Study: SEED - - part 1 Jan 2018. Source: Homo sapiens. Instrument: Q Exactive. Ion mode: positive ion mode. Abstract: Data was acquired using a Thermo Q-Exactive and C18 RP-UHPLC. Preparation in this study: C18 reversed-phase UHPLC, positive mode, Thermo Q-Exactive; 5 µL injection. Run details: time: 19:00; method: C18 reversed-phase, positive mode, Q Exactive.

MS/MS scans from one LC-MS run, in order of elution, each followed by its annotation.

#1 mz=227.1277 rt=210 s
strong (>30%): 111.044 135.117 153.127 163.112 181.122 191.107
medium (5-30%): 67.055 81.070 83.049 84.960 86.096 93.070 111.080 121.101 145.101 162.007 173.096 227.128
Level 4: C12H19O4+.
Peak assignments: m/z 227.128 C12H19O4+ (precursor); m/z 191.107 C12H15O2+ loss of 2 H2O; m/z 181.122 C11H17O2+ loss of CH2O2; m/z 173.096 C12H13O+ loss of 3 H2O; m/z 163.112 C11H15O+ loss of CH2O2 + H2O; m/z 153.127 C10H17O+ loss of C2H2O3; m/z 145.101 C11H13+ loss of CH6O4; m/z 135.117 C10H15+ loss of C2H4O4; m/z 121.101 C9H13+; m/z 111.080 C7H11O+; m/z 111.044 C6H7O2+; m/z 93.070 C7H9+; m/z 83.049 C5H7O+; m/z 81.070 C6H9+; m/z 67.055 C5H7+

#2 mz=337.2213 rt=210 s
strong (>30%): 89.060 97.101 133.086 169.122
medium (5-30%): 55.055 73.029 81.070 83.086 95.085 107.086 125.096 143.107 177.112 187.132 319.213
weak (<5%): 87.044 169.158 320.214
Likely formula C16H32O7 ([M+H]+, ion C16H33O7+). Estimated probability 0.95.
Peak assignments: m/z 319.213 C16H31O6+ loss of H2O; m/z 187.132 C10H19O3+; m/z 177.112 C8H17O4+; m/z 169.158 C11H21O+; m/z 169.122 C10H17O2+; m/z 143.107 C8H15O2+; m/z 133.086 C6H13O3+; m/z 125.096 C8H13O+; m/z 107.086 C8H11+; m/z 97.101 C7H13+; m/z 95.085 C7H11+; m/z 89.060 C4H9O2+; m/z 87.044 C4H7O2+; m/z 83.086 C6H11+; m/z 81.070 C6H9+; m/z 73.029 C3H5O2+; m/z 55.055 C4H7+

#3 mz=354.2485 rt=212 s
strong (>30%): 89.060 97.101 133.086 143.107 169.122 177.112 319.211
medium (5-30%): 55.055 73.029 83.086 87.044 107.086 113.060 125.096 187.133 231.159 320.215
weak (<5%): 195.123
Likely formula C16H32O7 ([M+NH4]+, ion C16H36NO7+). Estimated probability 0.97.
Peak assignments: m/z 319.211 C16H31O6+ loss of H2O + NH3; m/z 187.133 C10H19O3+; m/z 177.112 C8H17O4+; m/z 169.122 C10H17O2+; m/z 143.107 C8H15O2+; m/z 133.086 C6H13O3+; m/z 125.096 C8H13O+; m/z 113.060 C6H9O2+; m/z 107.086 C8H11+; m/z 97.101 C7H13+; m/z 89.060 C4H9O2+; m/z 87.044 C4H7O2+; m/z 83.086 C6H11+; m/z 73.029 C3H5O2+; m/z 55.055 C4H7+

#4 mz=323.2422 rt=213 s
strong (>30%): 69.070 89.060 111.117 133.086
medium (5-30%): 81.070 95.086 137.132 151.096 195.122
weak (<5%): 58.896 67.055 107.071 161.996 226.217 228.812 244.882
Ion formula probably C16H35O6+. Estimated probability 0.50.
Peak assignments: m/z 195.122 C8H19O5+; m/z 151.096 C6H15O4+; m/z 137.132 C10H17+; m/z 133.086 C6H13O3+; m/z 111.117 C8H15+; m/z 107.071 C4H11O3+; m/z 95.086 C7H11+; m/z 89.060 C4H9O2+; m/z 81.070 C6H9+; m/z 69.070 C5H9+

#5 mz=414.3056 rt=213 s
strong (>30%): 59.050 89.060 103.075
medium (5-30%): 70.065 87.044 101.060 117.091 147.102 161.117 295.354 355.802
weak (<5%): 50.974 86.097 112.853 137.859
Likely formula C19H40O8 ([M+NH4]+, ion C19H44NO8+). Class: Organooxygen compounds. Estimated probability 0.96.
Peak assignments: m/z 161.117 C8H17O3+; m/z 147.102 C7H15O3+; m/z 117.091 C6H13O2+; m/z 103.075 C5H11O2+; m/z 101.060 C5H9O2+; m/z 89.060 C4H9O2+; m/z 87.044 C4H7O2+; m/z 59.050 C3H7O+
Structure candidates for C19H40O8 [M+NH4]+, most likely first: CC(CO)OCC(C)OCC(C)OCC(C)OCC(C)OCCOCCO (in silico), p=0.08; CC(O)COC(C)COC(C)COC(C)COC(C)COCCOCCO (in silico), p=0.03; something else, p=0.89
